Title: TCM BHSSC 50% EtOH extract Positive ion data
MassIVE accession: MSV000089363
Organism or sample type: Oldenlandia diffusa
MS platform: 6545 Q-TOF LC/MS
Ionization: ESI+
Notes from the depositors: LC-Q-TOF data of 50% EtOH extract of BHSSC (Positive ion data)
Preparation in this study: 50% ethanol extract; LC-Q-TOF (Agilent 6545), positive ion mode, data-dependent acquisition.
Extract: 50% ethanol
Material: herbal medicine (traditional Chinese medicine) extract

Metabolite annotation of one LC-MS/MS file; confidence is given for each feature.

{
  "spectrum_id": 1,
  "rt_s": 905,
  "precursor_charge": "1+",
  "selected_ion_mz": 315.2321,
  "peaks": [[105.070,798,"C8H9+"],[107.085,1000,"C8H11+"],[117.070,477,"C9H9+"],[119.085,478,"C9H11+"],[121.101,337],[129.069,294,"C10H9+"],[131.085,374,"C10H11+"],[143.085,490,"C11H11+"],[145.098,176],[157.102,220]]
}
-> The ion is C21H31O2+.

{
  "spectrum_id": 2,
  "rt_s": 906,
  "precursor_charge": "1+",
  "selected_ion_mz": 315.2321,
  "peaks": [[105.070,1000,"C8H9+"],[107.085,837,"C8H11+"],[115.054,243,"C9H7+"],[117.070,394,"C9H9+"],[119.084,294,"C9H11+"],[128.060,218],[129.070,194,"C10H9+"],[142.078,174,"C11H10+•"],[143.085,189,"C11H11+"],[145.101,235,"C11H13+"]]
}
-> The ion is C21H31O2+.

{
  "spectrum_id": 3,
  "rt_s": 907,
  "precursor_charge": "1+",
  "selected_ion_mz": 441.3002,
  "peaks": [[105.069,349,"C8H9+"],[107.085,1000,"C8H11+"],[109.064,587,"C7H9O+"],[119.085,351,"C9H11+"],[121.100,660],[135.116,248,"C10H15+"],[145.100,212,"C11H13+"],[147.116,294,"C11H15+"],[149.132,826,"C11H17+"],[173.095,191,"C12H13O+"]]
}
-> Level 3: related to the [M+H]+ ion of Orbifomitellic acid, CC(C)=CCCC(C)C1CCC2(C)C3=C(CCC12C)C1(C)CCC(O)C(C)(C(=O)O)C1CC3=O, with -C2H6 (-30.0470 Da). That gives C28H40O4 ([M+H]+). Treat the relationship as a lead only.

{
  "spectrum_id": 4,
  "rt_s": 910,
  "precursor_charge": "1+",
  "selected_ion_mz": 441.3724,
  "peaks": [[105.070,554,"C8H9+"],[107.085,1000,"C8H11+"],[109.101,955,"C8H13+"],[119.085,498,"C9H11+"],[121.101,784],[133.101,480],[135.116,252,"C10H15+"],[147.116,377,"C11H15+"],[149.131,464,"C11H17+"],[159.117,286]]
}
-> The ion is C30H49O2+.

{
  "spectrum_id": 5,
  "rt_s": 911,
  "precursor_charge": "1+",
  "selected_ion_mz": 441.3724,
  "peaks": [[105.070,392,"C8H9+"],[107.085,1000,"C8H11+"],[109.101,855,"C8H13+"],[119.084,437,"C9H11+"],[121.100,371],[123.117,222,"C9H15+"],[133.101,292],[135.116,448,"C10H15+"],[147.116,410,"C11H15+"],[149.131,320,"C11H17+"]]
}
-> The ion is C30H49O2+.

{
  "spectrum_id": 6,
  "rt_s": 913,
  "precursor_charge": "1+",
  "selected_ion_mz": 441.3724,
  "peaks": [[105.070,374,"C8H9+"],[107.085,1000,"C8H11+"],[109.100,745,"C8H13+"],[119.085,726,"C9H11+"],[121.100,515],[133.100,337],[135.116,354,"C10H15+"],[147.117,417,"C11H15+"],[159.116,295,"C12H15+"],[161.132,321,"C12H17+"]]
}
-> The ion is C30H49O2+.

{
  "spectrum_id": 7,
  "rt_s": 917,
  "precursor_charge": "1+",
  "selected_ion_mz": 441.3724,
  "peaks": [[105.070,530,"C8H9+"],[107.085,1000,"C8H11+"],[109.101,381,"C8H13+"],[119.085,491,"C9H11+"],[121.100,453],[123.116,257,"C9H15+"],[133.101,255],[135.116,290,"C10H15+"],[145.101,315,"C11H13+"],[147.116,193,"C11H15+"]]
}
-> The ion is C30H49O2+.

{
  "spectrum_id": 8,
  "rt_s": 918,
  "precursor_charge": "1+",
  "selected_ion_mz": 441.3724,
  "peaks": [[105.069,500,"C8H9+"],[107.085,868,"C8H11+"],[109.101,1000,"C8H13+"],[119.084,550,"C9H11+"],[121.100,800],[123.117,419,"C9H15+"],[133.101,529],[135.116,562,"C10H15+"],[145.101,370,"C11H13+"],[147.116,514,"C11H15+"]]
}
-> The ion is C30H49O2+.

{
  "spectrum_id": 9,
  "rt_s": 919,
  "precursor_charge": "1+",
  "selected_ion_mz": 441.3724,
  "peaks": [[105.070,582,"C8H9+"],[107.085,1000,"C8H11+"],[109.101,1000,"C8H13+"],[119.085,446,"C9H11+"],[121.101,547],[123.117,271,"C9H15+"],[133.101,292],[135.116,541,"C10H15+"],[145.101,238,"C11H13+"],[159.117,284,"C12H15+"]]
}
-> The ion is C30H49O2+.

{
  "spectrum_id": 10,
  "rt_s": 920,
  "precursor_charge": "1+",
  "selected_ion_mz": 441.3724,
  "peaks": [[105.070,495,"C8H9+"],[107.085,1000,"C8H11+"],[109.101,831,"C8H13+"],[119.085,457,"C9H11+"],[121.100,718],[123.117,304,"C9H15+"],[133.101,539],[135.115,362],[145.101,363,"C11H13+"],[147.117,552,"C11H15+"]]
}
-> The ion is C30H49O2+.

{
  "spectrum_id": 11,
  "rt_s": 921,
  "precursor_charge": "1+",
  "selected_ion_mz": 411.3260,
  "peaks": [[105.069,50,"C8H9+"],[107.085,64,"C8H11+"],[145.100,85,"C11H13+"],[147.080,79,"C10H11O+"],[158.072,49],[173.096,1000,"C12H13O+"],[175.112,143,"C12H15O+"],[191.106,320,"C12H15O2+"]]
}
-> The ion is C28H43O2+. Likely class: Steroids and steroid derivatives.

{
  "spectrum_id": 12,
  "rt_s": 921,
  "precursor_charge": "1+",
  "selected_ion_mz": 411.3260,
  "peaks": [[107.085,47,"C8H11+"],[145.101,97,"C11H13+"],[147.080,72,"C10H11O+"],[155.085,51,"C12H11+"],[158.073,65],[173.096,1000,"C12H13O+"],[175.112,122,"C12H15O+"],[191.106,260,"C12H15O2+"]]
}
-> The ion is C28H43O2+. Likely class: Steroids and steroid derivatives.

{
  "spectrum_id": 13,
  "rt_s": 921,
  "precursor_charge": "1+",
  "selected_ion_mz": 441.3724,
  "peaks": [[105.069,370,"C8H9+"],[107.085,1000,"C8H11+"],[109.101,787,"C8H13+"],[119.085,681,"C9H11+"],[121.100,749],[123.116,310,"C9H15+"],[133.101,338],[135.116,519,"C10H15+"],[147.116,664,"C11H15+"],[149.132,303,"C11H17+"]]
}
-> The ion is C30H49O2+.

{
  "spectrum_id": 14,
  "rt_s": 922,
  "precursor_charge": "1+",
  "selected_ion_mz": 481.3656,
  "peaks": [[107.049,134,"C7H7O+"],[107.085,255,"C8H11+"],[111.042,182,"C4H8NaO2+"],[119.084,177],[121.099,108],[149.094,137,"C8H14NaO+"],[153.053,101,"C8H9O3+"],[159.117,183,"C12H15+"],[463.293,126],[481.363,1000,"C30H50NaO3+ precursor"]]
}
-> The ion is C30H50NaO3+. This ion alone may not settle the call.

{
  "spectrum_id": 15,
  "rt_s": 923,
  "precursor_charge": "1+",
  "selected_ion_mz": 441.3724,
  "peaks": [[107.085,1000,"C8H11+"],[109.101,984,"C8H13+"],[119.085,409,"C9H11+"],[121.100,610],[123.116,344,"C9H15+"],[133.101,467],[135.115,553],[147.116,288,"C11H15+"],[149.132,257,"C11H17+"],[159.117,268,"C12H15+"]]
}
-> The ion is C30H49O2+.

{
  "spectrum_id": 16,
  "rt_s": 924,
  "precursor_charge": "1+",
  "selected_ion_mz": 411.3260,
  "peaks": [[105.070,43,"C8H9+"],[107.085,46,"C8H11+"],[145.101,90,"C11H13+"],[147.080,44,"C10H11O+"],[149.095,69,"C10H13O+"],[155.085,58,"C12H11+"],[158.072,44],[173.096,1000,"C12H13O+"],[175.111,107,"C12H15O+"],[191.106,356,"C12H15O2+"]]
}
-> The ion is C28H43O2+. Likely class: Steroids and steroid derivatives.

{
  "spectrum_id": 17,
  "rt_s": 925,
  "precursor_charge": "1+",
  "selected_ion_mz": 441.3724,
  "peaks": [[105.069,524,"C8H9+"],[107.086,1000,"C8H11+"],[109.101,885,"C8H13+"],[119.084,462],[121.100,605],[123.117,323,"C9H15+"],[131.085,279,"C10H11+"],[133.101,467],[135.116,475,"C10H15+"],[147.116,286,"C11H15+"]]
}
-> The ion is C30H49O2+.

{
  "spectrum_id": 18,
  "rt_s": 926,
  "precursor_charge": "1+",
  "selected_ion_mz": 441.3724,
  "peaks": [[105.070,410,"C8H9+"],[107.085,809,"C8H11+"],[109.101,1000,"C8H13+"],[119.085,466,"C9H11+"],[121.100,469],[123.117,233,"C9H15+"],[133.101,479],[135.116,422,"C10H15+"],[145.099,269],[147.116,277,"C11H15+"]]
}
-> The ion is C30H49O2+.

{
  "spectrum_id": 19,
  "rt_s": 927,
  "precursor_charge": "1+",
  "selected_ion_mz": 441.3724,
  "peaks": [[105.069,388,"C8H9+"],[107.085,1000,"C8H11+"],[109.101,975,"C8H13+"],[119.085,389,"C9H11+"],[121.100,698],[133.101,471],[135.115,352],[147.116,292,"C11H15+"],[149.132,432,"C11H17+"],[159.116,429,"C12H15+"]]
}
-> The ion is C30H49O2+.

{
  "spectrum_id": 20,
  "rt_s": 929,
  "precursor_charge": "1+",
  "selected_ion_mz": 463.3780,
  "peaks": [[107.085,178,"C8H11+"],[109.064,317,"C7H9O+"],[137.059,1000,"C8H9O2+"],[145.102,146],[147.116,161,"C11H15+"],[151.075,277,"C9H11O2+"],[167.069,324,"C9H11O3+"],[177.090,438,"C11H13O2+"],[179.069,971,"C10H11O3+"],[427.354,229,"C29H47O2+ (loss of 2 H2O)"]]
}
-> C29H51O4+; most likely C29H50O4 as [M+H]+. No structure assigned.

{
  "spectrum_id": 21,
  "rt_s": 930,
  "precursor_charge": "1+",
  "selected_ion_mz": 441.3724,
  "peaks": [[105.069,453,"C8H9+"],[107.086,639,"C8H11+"],[109.101,1000,"C8H13+"],[119.084,566,"C9H11+"],[121.100,587],[123.116,623,"C9H15+"],[133.100,383],[135.116,364,"C10H15+"],[175.146,269],[199.149,211]]
}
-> The ion is C30H49O2+.

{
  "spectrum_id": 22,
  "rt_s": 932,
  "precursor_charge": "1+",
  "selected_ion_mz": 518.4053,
  "peaks": [[107.084,298,"C8H11+"],[121.101,212],[123.118,267],[125.095,1000,"C8H13O+"],[135.078,164],[153.126,175,"C10H17O+"],[171.101,738,"C9H15O3+"],[227.129,814,"C15H17NO+•"],[313.271,509],[482.371,171]]
}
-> The ion is C28H56NO7+. Likely class: Glycerolipids.

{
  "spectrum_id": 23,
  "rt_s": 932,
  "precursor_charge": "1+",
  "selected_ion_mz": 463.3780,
  "peaks": [[107.085,271,"C8H11+"],[109.064,242,"C7H9O+"],[133.100,260],[137.059,1000,"C8H9O2+"],[147.044,203,"C9H7O2+"],[151.074,389,"C9H11O2+"],[165.090,316,"C10H13O2+"],[167.072,260],[177.089,242,"C11H13O2+"],[179.069,519,"C10H11O3+"]]
}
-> C29H51O4+; most likely C29H50O4 as [M+H]+. No structure assigned.

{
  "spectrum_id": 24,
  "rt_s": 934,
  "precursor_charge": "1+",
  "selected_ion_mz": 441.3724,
  "peaks": [[105.069,696,"C8H9+"],[107.085,691,"C8H11+"],[109.101,1000,"C8H13+"],[119.085,646,"C9H11+"],[121.100,954],[123.117,590,"C9H15+"],[131.085,754,"C10H11+"],[135.116,542,"C10H15+"],[145.102,534],[149.132,665,"C11H17+"]]
}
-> The ion is C30H49O2+.

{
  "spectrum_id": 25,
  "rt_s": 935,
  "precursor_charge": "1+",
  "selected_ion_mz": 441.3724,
  "peaks": [[105.070,773,"C8H9+"],[107.085,814,"C8H11+"],[109.101,1000,"C8H13+"],[119.084,469],[121.100,814],[133.100,437],[135.116,306,"C10H15+"],[145.101,310,"C11H13+"],[147.116,368,"C11H15+"],[149.131,505,"C11H17+"]]
}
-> The ion is C30H49O2+.

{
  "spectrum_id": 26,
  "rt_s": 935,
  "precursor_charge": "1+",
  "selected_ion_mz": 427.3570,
  "peaks": [[105.070,247,"C8H9+"],[107.085,294,"C8H11+"],[109.064,550,"C7H9O+"],[109.101,1000,"C8H13+"],[119.084,320,"C9H11+"],[121.100,300],[123.080,251,"C8H11O+"],[133.101,573],[147.116,396,"C11H15+"],[171.116,236,"C13H15+"]]
}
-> The ion is C29H47O2+.
Ranked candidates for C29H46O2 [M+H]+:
- 5% Cholesta-3,5-dien-3-ol acetate, CC(=O)OC1=CC2=CCC3C(CCC4(C)C(C(C)CCCC(C)C)CCC34)C2(C)CC1
- 5% CC(C)=CCCC(C)C1CCC2C3CC=C4C(C)(CCC(O)C45CC5)C3CC(O)C12C
- 3% CC(C)=CCCC(C)C1CCC2C3CC=C4C(C)(CCC(O)C45CC5)C3C(O)CC12C
- 87% none of these

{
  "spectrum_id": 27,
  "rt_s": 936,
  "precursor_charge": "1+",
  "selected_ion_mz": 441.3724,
  "peaks": [[105.070,388,"C8H9+"],[107.085,1000,"C8H11+"],[109.101,578,"C8H13+"],[119.085,390,"C9H11+"],[121.100,543],[123.116,495,"C9H15+"],[133.101,407],[135.116,384,"C10H15+"],[147.116,371,"C11H15+"],[159.117,333,"C12H15+"]]
}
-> The ion is C30H49O2+.

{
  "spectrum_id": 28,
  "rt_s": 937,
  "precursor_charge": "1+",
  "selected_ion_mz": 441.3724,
  "peaks": [[105.070,588,"C8H9+"],[107.085,872,"C8H11+"],[109.101,1000,"C8H13+"],[119.084,645,"C9H11+"],[121.100,455],[123.116,454,"C9H15+"],[133.101,435],[135.116,396,"C10H15+"],[147.116,339,"C11H15+"],[159.117,428,"C12H15+"]]
}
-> The ion is C30H49O2+.

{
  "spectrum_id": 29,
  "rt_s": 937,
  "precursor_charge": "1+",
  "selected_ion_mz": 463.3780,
  "peaks": [[107.085,372,"C8H11+"],[109.065,723,"C7H9O+"],[109.102,311],[111.118,242],[137.059,1000,"C8H9O2+"],[139.073,427],[151.074,901,"C9H11O2+"],[167.105,454,"C10H15O2+"],[177.090,715,"C11H13O2+"],[445.365,223,"C29H49O3+ (loss of H2O)"]]
}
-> The ion is C29H51O4+.
Ranked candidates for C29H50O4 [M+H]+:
- 20% Alpha-Tocospiro A, CC(=O)C1(O)C(C)=C(C)C(=O)C12CCC(C)(CCCC(C)CCCC(C)CCCC(C)C)O2
- 9% CC(=O)C12OC(C)(CCCC(C)CCCC(C)CCCC(C)C)CCC1(O)C(=O)C(C)=C2C
- 4% (3beta,22R,23R,24S)-3,22,23-Trihydroxystigmastan-6-one, CCC(C(C)C)C(O)C(O)C(C)C1CCC2C3CC(=O)C4CC(O)CCC4(C)C3CCC12C
- 67% none of these

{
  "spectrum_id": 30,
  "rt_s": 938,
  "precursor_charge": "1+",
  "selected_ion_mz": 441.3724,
  "peaks": [[105.069,402,"C8H9+"],[107.085,638,"C8H11+"],[109.101,1000,"C8H13+"],[119.085,434,"C9H11+"],[121.100,483],[123.117,273,"C9H15+"],[145.102,282,"C11H13+"],[147.116,233,"C11H15+"],[149.132,227,"C11H17+"],[161.131,293]]
}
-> The ion is C30H49O2+.

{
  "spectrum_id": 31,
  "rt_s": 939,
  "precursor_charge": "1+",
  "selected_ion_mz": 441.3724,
  "peaks": [[105.070,1000,"C8H9+"],[107.085,993,"C8H11+"],[109.100,799,"C8H13+"],[119.087,469],[121.101,685],[123.117,854,"C9H15+"],[133.101,545],[135.115,483],[149.132,638,"C11H17+"],[159.116,489,"C12H15+"]]
}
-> The ion is C30H49O2+.

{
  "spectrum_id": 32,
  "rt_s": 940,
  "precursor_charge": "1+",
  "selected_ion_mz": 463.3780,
  "peaks": [[107.085,367,"C8H11+"],[135.079,340],[137.059,505,"C8H9O2+"],[139.074,1000,"C8H11O2+"],[145.099,299],[147.078,220],[151.075,225,"C9H11O2+"],[175.108,385],[177.090,676,"C11H13O2+"],[179.069,681,"C10H11O3+"]]
}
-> The ion is C29H51O4+.
Ranked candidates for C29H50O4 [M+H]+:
- 29% Alpha-Tocospiro A, CC(=O)C1(O)C(C)=C(C)C(=O)C12CCC(C)(CCCC(C)CCCC(C)CCCC(C)C)O2
- 11% CC(=O)C12OC(C)(CCCC(C)CCCC(C)CCCC(C)C)CCC1(O)C(=O)C(C)=C2C
- 7% (3beta,22R,23R,24S)-3,22,23-Trihydroxystigmastan-6-one, CCC(C(C)C)C(O)C(O)C(C)C1CCC2C3CC(=O)C4CC(O)CCC4(C)C3CCC12C
- 53% none of these

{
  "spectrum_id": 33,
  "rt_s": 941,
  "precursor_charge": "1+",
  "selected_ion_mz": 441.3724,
  "peaks": [[105.070,705,"C8H9+"],[107.085,534,"C8H11+"],[109.101,719,"C8H13+"],[119.085,1000,"C9H11+"],[121.100,522],[123.117,385,"C9H15+"],[133.101,513],[147.116,762,"C11H15+"],[157.100,335,"C12H13+"],[159.117,540,"C12H15+"]]
}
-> The ion is C30H49O2+.

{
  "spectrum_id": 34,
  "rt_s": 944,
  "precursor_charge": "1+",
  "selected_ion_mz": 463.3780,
  "peaks": [[109.065,340,"C7H9O+"],[121.064,213,"C8H9O+"],[137.059,1000,"C8H9O2+"],[139.074,531,"C8H11O2+"],[147.116,275,"C11H15+"],[151.075,362,"C9H11O2+"],[165.054,250,"C9H9O3+"],[167.069,219],[177.090,692,"C11H13O2+"],[179.069,543,"C10H11O3+"]]
}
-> C29H51O4+; most likely C29H50O4 as [M+H]+. No structure assigned.

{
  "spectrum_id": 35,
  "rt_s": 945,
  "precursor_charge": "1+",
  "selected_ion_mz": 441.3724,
  "peaks": [[105.069,454,"C8H9+"],[107.085,1000,"C8H11+"],[109.101,861,"C8H13+"],[119.085,481,"C9H11+"],[121.101,426],[123.116,319,"C9H15+"],[125.096,323,"C8H13O+"],[135.116,300,"C10H15+"],[149.132,327,"C11H17+"],[159.117,285,"C12H15+"]]
}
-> The ion is C30H49O2+.

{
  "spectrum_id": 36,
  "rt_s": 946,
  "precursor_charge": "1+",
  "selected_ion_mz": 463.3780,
  "peaks": [[105.070,318,"C8H9+"],[109.065,437,"C7H9O+"],[111.115,229,"C8H15+"],[137.059,1000,"C8H9O2+"],[139.076,338,"C8H11O2+"],[147.116,340,"C11H15+"],[151.075,566,"C9H11O2+"],[167.070,224,"C9H11O3+"],[177.091,927,"C11H13O2+"],[179.070,801,"C10H11O3+"]]
}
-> C29H51O4+; most likely C29H50O4 as [M+H]+. No structure assigned.

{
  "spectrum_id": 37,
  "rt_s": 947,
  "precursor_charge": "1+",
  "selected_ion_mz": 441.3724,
  "peaks": [[105.069,518,"C8H9+"],[107.085,683,"C8H11+"],[109.101,604,"C8H13+"],[119.084,440,"C9H11+"],[121.100,1000],[133.101,447],[135.118,536],[145.101,250,"C11H13+"],[147.118,395],[159.117,261,"C12H15+"]]
}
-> The ion is C30H49O2+.

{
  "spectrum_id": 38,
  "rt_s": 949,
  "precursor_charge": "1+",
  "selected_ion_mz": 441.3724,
  "peaks": [[105.069,390,"C8H9+"],[107.085,1000,"C8H11+"],[109.101,588,"C8H13+"],[119.085,866,"C9H11+"],[121.100,496],[133.101,590],[135.116,571,"C10H15+"],[145.101,664,"C11H13+"],[147.116,548,"C11H15+"],[159.114,443]]
}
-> The ion is C30H49O2+.
